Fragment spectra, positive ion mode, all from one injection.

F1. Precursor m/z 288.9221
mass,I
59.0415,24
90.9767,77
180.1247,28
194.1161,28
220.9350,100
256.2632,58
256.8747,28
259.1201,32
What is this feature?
Not annotated. Eluted at 1614 s. Collision energy 23.

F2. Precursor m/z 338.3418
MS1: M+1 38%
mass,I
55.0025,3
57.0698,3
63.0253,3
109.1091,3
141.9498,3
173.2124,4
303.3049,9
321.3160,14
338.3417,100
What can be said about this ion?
The ion is C22H44NO+. Estimated probability 0.99. Eluted at 1617 s. Collision energy 23.
Peak formulas, by exact mass: 57.0698 C4H9+ | 303.3049 C22H39+ loss of H2O + NH3 | 321.3160 C22H41O+ loss of NH3 | 338.3417 C22H44NO+ precursor

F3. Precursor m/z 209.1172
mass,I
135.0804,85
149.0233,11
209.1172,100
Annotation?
The ion is C12H17O3+. Estimated probability 0.99. Eluted at 1649 s. Collision energy 23.
Peak formulas, by exact mass: 135.0804 C9H11O+ loss of C3H6O2 | 209.1172 C12H17O3+ precursor

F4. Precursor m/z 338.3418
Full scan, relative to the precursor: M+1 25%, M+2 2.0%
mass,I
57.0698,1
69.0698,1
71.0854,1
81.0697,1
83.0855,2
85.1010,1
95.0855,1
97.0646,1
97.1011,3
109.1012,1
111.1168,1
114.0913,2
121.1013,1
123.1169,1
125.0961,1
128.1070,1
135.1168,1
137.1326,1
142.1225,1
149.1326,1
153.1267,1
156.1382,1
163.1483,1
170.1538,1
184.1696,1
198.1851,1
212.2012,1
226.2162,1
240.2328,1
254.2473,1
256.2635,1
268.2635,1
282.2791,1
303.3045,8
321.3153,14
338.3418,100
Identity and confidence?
Ion C22H44NO+, likely [M+H]+ of C22H43NO; structure open. Likely class: Fatty Acyls. Estimated probability 1.00. Eluted at 1649 s. Collision energy 23.
Peak formulas, by exact mass: 57.0698 C4H9+ | 69.0698 C5H9+ | 71.0854 C5H11+ | 81.0697 C6H9+ | 83.0855 C6H11+ | 85.1010 C6H13+ | 95.0855 C7H11+ | 97.1011 C7H13+ | 109.1012 C8H13+ | 111.1168 C8H15+ | 114.0913 C6H12NO+ | 121.1013 C9H13+ | 123.1169 C9H15+ | 125.0961 C8H13O+ | 128.1070 C7H14NO+ | 135.1168 C10H15+ | 137.1326 C10H17+ | 142.1225 C8H16NO+ loss of C14H28 | 149.1326 C11H17+ loss of C11H27NO | 153.1267 C10H17O+ loss of C12H27N | 156.1382 C9H18NO+ loss of C13H26 | 163.1483 C12H19+ loss of C10H25NO | 170.1538 C10H20NO+ loss of C12H24 | 184.1696 C11H22NO+ loss of C11H22 | 198.1851 C12H24NO+ loss of C10H20 | 212.2012 C13H26NO+ loss of C9H18 | 226.2162 C14H28NO+ loss of C8H16 | 240.2328 C15H30NO+ loss of C7H14 | 254.2473 C16H32NO+ loss of C6H12 | 256.2635 C16H34NO+ loss of C6H10 | 268.2635 C17H34NO+ loss of C5H10 | 282.2791 C18H36NO+ loss of C4H8 | 303.3045 C22H39+ loss of H2O + NH3 | 321.3153 C22H41O+ loss of NH3 | 338.3418 C22H44NO+ precursor

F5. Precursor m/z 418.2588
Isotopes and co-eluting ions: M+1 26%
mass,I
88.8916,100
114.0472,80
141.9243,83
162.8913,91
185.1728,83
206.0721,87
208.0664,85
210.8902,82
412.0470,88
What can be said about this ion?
Not annotated. Eluted at 1630 s. Collision energy 23.

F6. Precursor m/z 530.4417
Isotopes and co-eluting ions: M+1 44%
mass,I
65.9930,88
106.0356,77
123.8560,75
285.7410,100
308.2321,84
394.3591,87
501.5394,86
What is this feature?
Unknown. Eluted at 1663 s. Collision energy 23.

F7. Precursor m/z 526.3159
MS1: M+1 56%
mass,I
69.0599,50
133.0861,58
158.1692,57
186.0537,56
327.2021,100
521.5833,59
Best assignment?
No annotation. Eluted at 1635 s. Collision energy 23.

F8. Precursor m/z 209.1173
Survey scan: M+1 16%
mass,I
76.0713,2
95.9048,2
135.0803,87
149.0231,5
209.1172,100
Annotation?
The ion is C12H17O3+. Estimated probability 0.97. Eluted at 1638 s. Collision energy 23.
Peak formulas, by exact mass: 135.0803 C9H11O+ loss of C3H6O2 | 209.1172 C12H17O3+ precursor

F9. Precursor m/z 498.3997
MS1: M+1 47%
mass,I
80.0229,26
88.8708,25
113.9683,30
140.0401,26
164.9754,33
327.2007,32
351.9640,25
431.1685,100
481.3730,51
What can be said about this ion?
No confident match or formula. Eluted at 1642 s. Collision energy 23.

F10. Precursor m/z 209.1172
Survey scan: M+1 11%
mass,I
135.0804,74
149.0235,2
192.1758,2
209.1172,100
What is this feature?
The ion is C12H17O3+. Estimated probability 0.99. Eluted at 1617 s. Collision energy 23.
Peak formulas, by exact mass: 135.0804 C9H11O+ loss of C3H6O2 | 209.1172 C12H17O3+ precursor

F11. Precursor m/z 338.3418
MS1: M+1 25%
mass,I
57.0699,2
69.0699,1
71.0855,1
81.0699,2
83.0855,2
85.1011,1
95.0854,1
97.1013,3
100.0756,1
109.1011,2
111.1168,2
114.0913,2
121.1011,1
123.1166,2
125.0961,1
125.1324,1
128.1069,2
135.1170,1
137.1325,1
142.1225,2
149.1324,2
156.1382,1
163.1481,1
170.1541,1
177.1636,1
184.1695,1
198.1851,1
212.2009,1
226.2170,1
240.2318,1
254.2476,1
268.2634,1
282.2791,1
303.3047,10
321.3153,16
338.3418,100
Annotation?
Ion C22H44NO+, likely [M+H]+ of C22H43NO; structure open. Likely class: Fatty Acyls. Estimated probability 1.00. Eluted at 1660 s. Collision energy 23.
Peak formulas, by exact mass: 57.0699 C4H9+ | 69.0699 C5H9+ | 71.0855 C5H11+ | 81.0699 C6H9+ | 83.0855 C6H11+ | 85.1011 C6H13+ | 95.0854 C7H11+ | 97.1013 C7H13+ | 100.0756 C5H10NO+ | 109.1011 C8H13+ | 111.1168 C8H15+ | 114.0913 C6H12NO+ | 121.1011 C9H13+ | 123.1166 C9H15+ | 125.0961 C8H13O+ | 125.1324 C9H17+ | 128.1069 C7H14NO+ | 135.1170 C10H15+ | 137.1325 C10H17+ | 142.1225 C8H16NO+ loss of C14H28 | 149.1324 C11H17+ loss of C11H27NO | 156.1382 C9H18NO+ loss of C13H26 | 163.1481 C12H19+ loss of C10H25NO | 170.1541 C10H20NO+ loss of C12H24 | 177.1636 C13H21+ loss of C9H23NO | 184.1695 C11H22NO+ loss of C11H22 | 198.1851 C12H24NO+ loss of C10H20 | 212.2009 C13H26NO+ loss of C9H18 | 226.2170 C14H28NO+ loss of C8H16 | 240.2318 C15H30NO+ loss of C7H14 | 254.2476 C16H32NO+ loss of C6H12 | 268.2634 C17H34NO+ loss of C5H10 | 282.2791 C18H36NO+ loss of C4H8 | 303.3047 C22H39+ loss of H2O + NH3 | 321.3153 C22H41O+ loss of NH3 | 338.3418 C22H44NO+ precursor

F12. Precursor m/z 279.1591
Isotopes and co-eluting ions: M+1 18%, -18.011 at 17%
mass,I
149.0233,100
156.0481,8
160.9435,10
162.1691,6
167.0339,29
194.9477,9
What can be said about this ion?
Ion C16H23O4+, likely [M+H]+ of C16H22O4; structure open. Likely class: Benzene and substituted derivatives. Estimated probability 0.95. Eluted at 1656 s. Collision energy 23.
Peak formulas, by exact mass: 149.0233 C8H5O3+ loss of C8H18O | 167.0339 C8H7O4+ loss of C8H16
Chance of each structure for C16H22O4 [M+H]+: Octyl hydrogen phthalate, CCCCCCCCOC(=O)c1ccccc1C(=O)O, p=0.23 | Diisobutyl phthalate, CC(C)COC(=O)c1ccccc1C(=O)OCC(C)C, p=0.05 | Dibutyl phthalate, CCCCOC(=O)c1ccccc1C(=O)OCCCC, p=0.04 | something else, p=0.68

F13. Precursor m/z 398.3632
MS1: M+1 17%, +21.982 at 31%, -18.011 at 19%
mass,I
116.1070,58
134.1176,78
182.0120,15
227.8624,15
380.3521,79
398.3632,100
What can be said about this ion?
The ion is C24H48NO3+. Estimated probability 0.98. Eluted at 1636 s. Collision energy 23.
Peak formulas, by exact mass: 116.1070 C6H14NO+ | 134.1176 C6H16NO2+ | 380.3521 C24H46NO2+ loss of H2O | 398.3632 C24H48NO3+ precursor

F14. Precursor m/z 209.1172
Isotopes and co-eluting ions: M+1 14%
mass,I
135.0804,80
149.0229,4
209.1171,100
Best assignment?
The ion is C12H17O3+. Estimated probability 0.99. Eluted at 1660 s. Collision energy 23.
Peak formulas, by exact mass: 135.0804 C9H11O+ loss of C3H6O2 | 209.1171 C12H17O3+ precursor

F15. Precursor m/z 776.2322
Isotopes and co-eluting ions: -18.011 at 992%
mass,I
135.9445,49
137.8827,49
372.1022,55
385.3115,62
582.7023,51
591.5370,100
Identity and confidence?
Unassigned. Eluted at 1642 s. Collision energy 23.

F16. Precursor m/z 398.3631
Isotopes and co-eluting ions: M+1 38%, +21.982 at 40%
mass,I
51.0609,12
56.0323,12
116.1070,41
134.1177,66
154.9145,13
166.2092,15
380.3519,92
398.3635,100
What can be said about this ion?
Ion C24H48NO3+, likely [M+H]+ of C24H47NO3; structure open. Likely class: Fatty Acyls. Estimated probability 0.86. Eluted at 1658 s. Collision energy 23.
Peak formulas, by exact mass: 116.1070 C6H14NO+ | 134.1177 C6H16NO2+ | 380.3519 C24H46NO2+ loss of H2O | 398.3635 C24H48NO3+ precursor

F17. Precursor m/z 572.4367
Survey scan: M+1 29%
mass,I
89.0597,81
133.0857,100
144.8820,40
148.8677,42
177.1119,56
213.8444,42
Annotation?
Ion C28H62NO10+, likely [M+NH4]+ of C28H58O10; structure open. Likely class: Organooxygen compounds. Estimated probability 0.91. Eluted at 1632 s. Collision energy 23.
Peak formulas, by exact mass: 89.0597 C4H9O2+ | 133.0857 C6H13O3+ | 177.1119 C8H17O4+
Chance of each structure for C28H58O10 [M+NH4]+: CCCCCCCCCCOCCOCCOCCOCCOCCOCCOCCOCCOCCO, p=0.08 | CCCCCCC(CCC)OCCOCCOCCOCCOCCOCCOCCOCCOCCO, p=0.05 | CCCCCCCCC(C)OCCOCCOCCOCCOCCOCCOCCOCCOCCO (in silico), p=0.04 | something else, p=0.83

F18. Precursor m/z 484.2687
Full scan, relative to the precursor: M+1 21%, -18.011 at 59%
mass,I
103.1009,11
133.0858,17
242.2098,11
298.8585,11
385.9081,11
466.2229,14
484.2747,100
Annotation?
No confident match or formula. Eluted at 1612 s. Collision energy 23.

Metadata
Species: Homo sapiens
Instrument: Thermo Orbitrap Exploris 240
Preparation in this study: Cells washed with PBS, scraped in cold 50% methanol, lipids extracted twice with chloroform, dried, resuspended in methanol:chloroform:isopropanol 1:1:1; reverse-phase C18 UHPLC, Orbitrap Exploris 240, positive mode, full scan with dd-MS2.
Sample: time: 72 hours post infection; strain: HFF-hTERT fibroblasts; treatment: mock infection; material: cultured fibroblast cells; sample source: Primary human fibroblast cells (HFF)
Data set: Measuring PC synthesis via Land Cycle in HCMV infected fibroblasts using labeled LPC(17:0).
